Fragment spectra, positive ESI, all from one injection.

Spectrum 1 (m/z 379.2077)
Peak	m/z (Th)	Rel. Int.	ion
1	295.166	100	C15H23N2O4+ (loss of CH8O4)
2	343.187	75	C16H27N2O6+ (loss of 2 H2O)
3	72.082	62	C4H10N+
4	150.092	60	C9H12NO+
5	361.197	54	C16H29N2O7+ (loss of H2O)
6	216.123	46	C10H18NO4+
7	379.209	44	precursor
8	339.105	30
9	198.113	29	C10H16NO3+
10	137.060	23	C8H9O2+
11	296.169	20
12	344.190	19
13	182.118	18	C10H16NO2+
14	217.155	17	C10H21N2O3+
Annotation: C16H31N2O8+; most likely C16H30N2O8 as [M+H]+. No structure assigned. Class: Carboxylic acids and derivatives. Elutes at 1.2 min.
Candidates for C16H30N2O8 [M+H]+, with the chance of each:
- CC(C)C(NC(=O)C(NCC(=O)C(O)C(O)C(O)CO)C(C)C)C(=O)O (in silico) 0.12
- CC(C)C(NC(=O)C(NCC1(O)OC(CO)C(O)C1O)C(C)C)C(=O)O (in silico) 0.04
- not listed 0.84

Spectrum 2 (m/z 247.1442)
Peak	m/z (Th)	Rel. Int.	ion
1	247.145	100	precursor
2	84.081	18	C5H10N+
3	82.066	5	C5H8N+
4	96.081	3	C6H10N+
5	86.097	1	C5H12N+
6	85.085	1
7	178.086	1	C10H12NO2+ (loss of C4H7N)
8	72.082	1
9	108.081	1
10	84.045	1
11	109.089	1
Annotation: Composition C14H19N2O2+; not identified further. Elutes at 1.2 min.

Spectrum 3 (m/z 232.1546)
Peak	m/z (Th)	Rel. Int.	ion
1	232.155	100	precursor
2	88.076	38	C4H10NO+
3	186.077	19
4	70.066	19	C4H8N+
5	86.024	18	C3H4NO2+
6	100.113	17	C6H14N+
7	127.095	17
8	214.144	16	C11H20NO3+ (loss of H2O)
9	214.108	16
10	72.082	16	C4H10N+
11	132.030	15	C4H6NO4+
12	140.071	14
13	126.092	13	C7H12NO+
14	73.066	11	C4H9O+
Annotation: Composition C11H22NO4+; not identified further. Elutes at 1.2 min.

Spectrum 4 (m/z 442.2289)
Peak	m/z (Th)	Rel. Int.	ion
1	101.060	100	C5H9O2+
2	424.219	97	C18H34NO10+ (loss of H2O)
3	442.231	87	precursor
4	262.165	77	C12H24NO5+
5	85.029	76	C4H5O2+
6	70.066	70	C4H8N+
7	107.050	39	C7H7O+
8	244.154	39	C12H22NO4+
9	142.123	38	C8H16NO+
10	425.223	35
11	97.029	29	C5H5O2+
12	127.039	25	C6H7O3+
13	69.034	24	C4H5O+
14	263.113	19	C11H19O7+
Annotation: Composition C18H36NO11+; not identified further. Elutes at 1.1 min.

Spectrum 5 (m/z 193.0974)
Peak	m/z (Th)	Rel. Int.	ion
1	121.065	100	C8H9O+ (loss of C2H4N2O)
2	193.098	46	precursor
3	86.061	25	C4H8NO+
4	108.045	14	C6H6NO+ (loss of C4H7NO)
5	126.056	8	C6H8NO2+ (loss of C4H5N)
6	93.071	5	C7H9+
7	107.050	5	C7H7O+ (loss of C3H6N2O)
8	87.045	5	C4H7O2+
9	176.071	4
10	110.061	4
11	108.081	4
12	88.076	3
13	166.086	3
14	98.060	3
Annotation: C10H13N2O2+; most likely C10H12N2O2 as [M+H]+. No structure assigned. Elutes at 1.2 min.
Candidates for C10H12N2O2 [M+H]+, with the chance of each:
- N=CC(=O)NCCc1ccc(O)cc1 (in silico) 0.20
- not listed 0.80

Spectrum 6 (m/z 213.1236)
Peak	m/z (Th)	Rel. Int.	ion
1	126.092	100	C7H12NO+ (loss of C3H5NO2)
2	84.081	90	C5H10N+
3	127.095	11
4	213.122	11	precursor
5	127.039	9	C6H7O3+ (loss of C4H10N2)
6	165.103	8	C9H13N2O+ (loss of CH4O2)
7	195.113	7	C10H15N2O2+ (loss of H2O)
8	85.085	7
9	154.086	7	C8H12NO2+ (loss of C2H5NO)
10	177.102	6	C10H13N2O+ (loss of 2 H2O)
11	153.055	4	C8H9O3+ (loss of C2H8N2)
12	149.108	4
13	110.061	4
14	196.097	3
Annotation: Composition C10H17N2O3+; not identified further. Elutes at 1.2 min.

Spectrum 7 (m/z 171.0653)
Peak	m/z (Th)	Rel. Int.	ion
1	139.039	100	C7H7O3+ (loss of CH4O)
2	111.045	60	C6H7O2+ (loss of C2H4O2)
3	154.087	17
4	126.092	15
5	140.043	13
6	130.087	11
7	65.039	10	C5H5+
8	89.072	10
9	84.082	10
10	72.045	10
11	171.066	9	precursor
12	83.050	9	C5H7O+ (loss of C3H4O3)
13	60.045	8
14	74.025	8
Annotation: C8H11O4+; most likely C8H10O4 as [M+H]+. No structure assigned. Elutes at 1.2 min.

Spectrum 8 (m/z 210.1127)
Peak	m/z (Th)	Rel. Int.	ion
1	107.050	100	C7H7O+
2	121.065	50	C8H9O+ (loss of C3H7NO2)
3	104.071	43	C4H10NO2+
4	168.102	20	C9H14NO2+ (loss of C2H2O)
5	87.045	17	C4H7O2+
6	210.112	16	precursor
7	137.060	12	C8H9O2+ (loss of C3H7NO)
8	193.099	9
9	123.044	9	C7H7O2+ (loss of C4H9NO)
10	108.053	8
11	133.065	7	C9H9O+ (loss of C2H7NO2)
12	86.061	7	C4H8NO+
13	152.071	6	C8H10NO2+ (loss of C3H6O)
14	69.034	6	C4H5O+
Annotation: Composition C11H16NO3+; not identified further. Elutes at 1.1 min.

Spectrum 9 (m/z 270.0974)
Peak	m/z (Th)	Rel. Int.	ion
1	127.039	100	C6H7O3+
2	108.045	86	C6H6NO+
3	252.087	82	C12H14NO5+ (loss of H2O)
4	85.029	73	C4H5O2+
5	163.060	53	C6H11O5+
6	270.096	41	precursor
7	181.134	36
8	145.050	34	C6H9O4+
9	224.092	32	C11H14NO4+ (loss of CH2O2)
10	122.060	30	C7H8NO+
11	160.076	28	C10H10NO+
12	81.034	22	C5H5O+
13	204.066	22	C11H10NO3+ (loss of CH6O3)
14	94.066	20	C6H8N+
Annotation: Composition C12H16NO6+; not identified further. Elutes at 1.2 min.

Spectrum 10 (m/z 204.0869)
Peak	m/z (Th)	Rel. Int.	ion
1	85.029	100	C4H5O2+
2	97.029	76	C5H5O2+
3	158.118	50
4	127.039	49	C6H7O3+ (loss of C2H7NO2)
5	69.034	47	C4H5O+
6	109.029	43	C6H5O2+ (loss of C2H9NO3)
7	81.034	36	C5H5O+
8	99.045	28	C5H7O2+
9	84.045	23	C4H6NO+
10	126.055	19	C6H8NO2+ (loss of C2H6O3)
11	187.061	17	C8H11O5+ (loss of NH3)
12	145.050	17	C6H9O4+ (loss of C2H5NO)
13	149.024	17
14	112.112	14
Annotation: Composition C8H14NO5+; not identified further. Elutes at 1.2 min.
Candidates, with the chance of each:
- N#CCC1OC(CO)C(O)C(O)C1O as [M+H]+ 0.07
- N-Acetyl-glucopyranosylamine, CC(=O)NC1OC(CO)C(O)C(O)C1O as [M+H-H2O]+ 0.06
- CC1=NC2OC(CO)C(O)C(O)C2O1 as [M+H]+ 0.05
- not listed 0.82

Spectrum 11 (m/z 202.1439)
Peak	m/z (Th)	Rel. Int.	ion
1	156.139	100	C9H18NO+ (loss of CH2O2)
2	70.065	30	C4H8N+
3	202.144	20	precursor
4	184.097	18
5	140.107	16	C8H14NO+ (loss of C2H6O2)
6	186.113	16	C9H16NO3+ (loss of CH4)
7	86.061	16	C4H8NO+
8	157.142	14
9	88.076	13	C4H10NO+
10	114.055	13	C5H8NO2+ (loss of C5H12O)
11	86.097	10	C5H12N+
12	156.066	9
13	98.061	9	C5H8NO+
14	158.118	8	C8H16NO2+ (loss of C2H4O)
Annotation: C10H20NO3+; most likely C10H19NO3 as [M+H]+. No structure assigned. Elutes at 1.2 min.

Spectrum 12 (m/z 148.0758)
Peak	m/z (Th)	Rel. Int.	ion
1	148.076	100	precursor
2	108.045	28	C6H6NO+ (loss of C3H4)
3	126.055	23
4	133.053	20	C8H7NO+•
5	121.065	19	C8H9O+ (loss of HCN)
6	121.029	15
7	88.040	11
8	106.051	9
9	106.066	8	C7H8N+ (loss of C2H2O)
10	85.065	8
11	60.045	7	C2H6NO+ (loss of C7H4)
12	105.034	6	C7H5O+ (loss of C2H5N)
13	84.045	5	C4H6NO+ (loss of C5H4)
14	120.081	4	C8H10N+ (loss of CO)
Annotation: Composition C9H10NO+; not identified further. Elutes at 1.2 min.

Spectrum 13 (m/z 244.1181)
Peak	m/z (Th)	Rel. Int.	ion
1	244.118	100	precursor
2	208.097	59	C11H14NO3+ (loss of 2 H2O)
3	100.076	34	C5H10NO+
4	112.076	32	C6H10NO+
5	226.107	22	C11H16NO4+ (loss of H2O)
6	124.076	18	C7H10NO+
7	97.029	15	C5H5O2+
8	84.081	14	C5H10N+
9	196.097	10
10	209.100	9
11	121.065	8	C8H9O+
12	164.071	7	C9H10NO2+ (loss of C2H8O3)
13	109.029	6	C6H5O2+
14	136.076	5	C8H10NO+
Annotation: Composition C11H18NO5+; not identified further. Class: Organooxygen compounds. Elutes at 1.2 min.
Candidates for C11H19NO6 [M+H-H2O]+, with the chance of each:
- O=C1CCCCN1CC1(O)OC(CO)C(O)C1O (in silico) 0.09
- O=C1CCCCN1CC1(O)OCC(O)C(O)C1O (in silico) 0.04
- not listed 0.87

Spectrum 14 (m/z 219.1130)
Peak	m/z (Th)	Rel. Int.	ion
1	113.071	100	C5H9N2O+
2	107.050	75	C7H7O+
3	95.061	17	C5H7N2+
4	108.053	7
5	127.051	7	C5H7N2O2+ (loss of C7H8)
6	114.075	6
7	219.112	6	precursor
8	202.017	3
9	202.107	3
10	95.086	2
11	192.065	2
12	90.056	2
13	184.097	1
14	96.064	1
Annotation: C12H15N2O2+; most likely C12H14N2O2 as [M+H]+. No structure assigned. Elutes at 1.2 min.

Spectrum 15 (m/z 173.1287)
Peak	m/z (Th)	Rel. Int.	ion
1	114.092	100	C6H12NO+ (loss of C2H5NO)
2	131.118	42	C6H15N2O+ (loss of C2H2O)
3	72.082	19	C4H10N+
4	156.102	17	C8H14NO2+ (loss of NH3)
5	87.045	13	C4H7O2+ (loss of C4H10N2)
6	114.055	12	C5H8NO2+ (loss of C3H9N)
7	97.065	11	C6H9O+ (loss of C2H8N2O)
8	74.024	9	C2H4NO2+ (loss of C6H13N)
9	88.076	9	C4H10NO+ (loss of C4H7NO)
10	173.129	8	precursor
11	128.071	8	C6H10NO2+ (loss of C2H7N)
12	115.095	8
13	128.107	8	C7H14NO+ (loss of CH3NO)
14	96.081	7	C6H10N+ (loss of C2H7NO2)
Annotation: Composition C8H17N2O2+; not identified further. Elutes at 1.1 min.

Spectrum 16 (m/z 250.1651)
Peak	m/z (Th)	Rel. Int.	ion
1	232.155	100	C11H22NO4+ (loss of H2O)
2	136.062	64
3	250.166	18	precursor
4	233.158	16
5	100.113	14	C6H14N+
6	214.144	8	C11H20NO3+ (loss of 2 H2O)
7	98.985	6
8	89.060	5	C4H9O2+
9	177.139	5
10	137.067	4
11	71.086	4	C5H11+
12	97.029	3
13	164.071	3
14	130.123	3
Annotation: C11H24NO5+; most likely C11H23NO5 as [M+H]+. No structure assigned. Class: Organooxygen compounds. Elutes at 1.1 min.

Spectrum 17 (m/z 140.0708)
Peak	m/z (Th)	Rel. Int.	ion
1	109.029	100	C6H5O2+ (loss of CH5N)
2	140.071	89	precursor
3	122.061	49	C7H8NO+ (loss of H2O)
4	96.045	43	C5H6NO+ (loss of C2H4O)
5	70.066	42	C4H8N+ (loss of C3H2O2)
6	81.034	34	C5H5O+ (loss of C2H5NO)
7	69.071	20	C5H9+ (loss of C2HNO2)
8	112.076	18	C6H10NO+ (loss of CO)
9	123.045	17	C7H7O2+ (loss of NH3)
10	95.061	17
11	94.066	15	C6H8N+ (loss of CH2O2)
12	95.050	14	C6H7O+ (loss of CH3NO)
13	67.055	12	C5H7+ (loss of C2H3NO2)
14	123.056	11
Annotation: Composition C7H10NO2+; not identified further. Elutes at 1.2 min.

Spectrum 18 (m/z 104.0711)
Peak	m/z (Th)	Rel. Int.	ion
1	87.045	100	C4H7O2+ (loss of NH3)
2	86.061	25	C4H8NO+ (loss of H2O)
3	69.034	22	C4H5O+ (loss of H2O + NH3)
4	60.082	10	C3H10N+ (loss of CO2)
5	88.048	7
6	104.071	6	precursor
7	69.071	5
8	58.066	2
9	68.050	2
10	70.038	2
Annotation: Composition C4H10NO2+; not identified further. Elutes at 1.1 min.

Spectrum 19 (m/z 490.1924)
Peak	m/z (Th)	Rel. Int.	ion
1	310.129	100	C15H20NO6+
2	472.182	84	C21H30NO11+ (loss of H2O)
3	120.081	45	C8H10N+
4	132.081	44	C9H10N+
5	292.119	39	C15H18NO5+
6	85.029	37	C4H5O2+
7	264.124	32	C14H18NO4+
8	166.087	25	C9H12NO2+
9	473.184	23
10	244.097	20	C14H14NO3+
11	311.132	20
12	127.039	17	C6H7O3+
13	178.087	15	C10H12NO2+
14	69.034	15	C4H5O+
Annotation: Composition C21H32NO12+; not identified further. Elutes at 1.2 min.

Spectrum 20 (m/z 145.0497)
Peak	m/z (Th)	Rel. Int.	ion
1	85.029	100	C4H5O2+ (loss of C2H4O2)
2	69.034	46	C4H5O+ (loss of C2H4O3)
3	145.051	40	precursor
4	86.061	36
5	99.045	36	C5H7O2+ (loss of CH2O2)
6	128.071	36
7	81.034	36	C5H5O+ (loss of CH2O2 + H2O)
8	97.029	29	C5H5O2+ (loss of CH4O2)
9	100.076	23
10	127.040	21	C6H7O3+ (loss of H2O)
11	82.066	16
12	87.045	15	C4H7O2+ (loss of C2H2O2)
13	110.061	14
14	71.050	14	C4H7O+ (loss of C2H2O3)
Annotation: Composition C6H9O4+; not identified further. Elutes at 1.2 min.

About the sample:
Organism: Cyrtopodium glutiniferum
Instrument: Q Exactive Plus
Preparation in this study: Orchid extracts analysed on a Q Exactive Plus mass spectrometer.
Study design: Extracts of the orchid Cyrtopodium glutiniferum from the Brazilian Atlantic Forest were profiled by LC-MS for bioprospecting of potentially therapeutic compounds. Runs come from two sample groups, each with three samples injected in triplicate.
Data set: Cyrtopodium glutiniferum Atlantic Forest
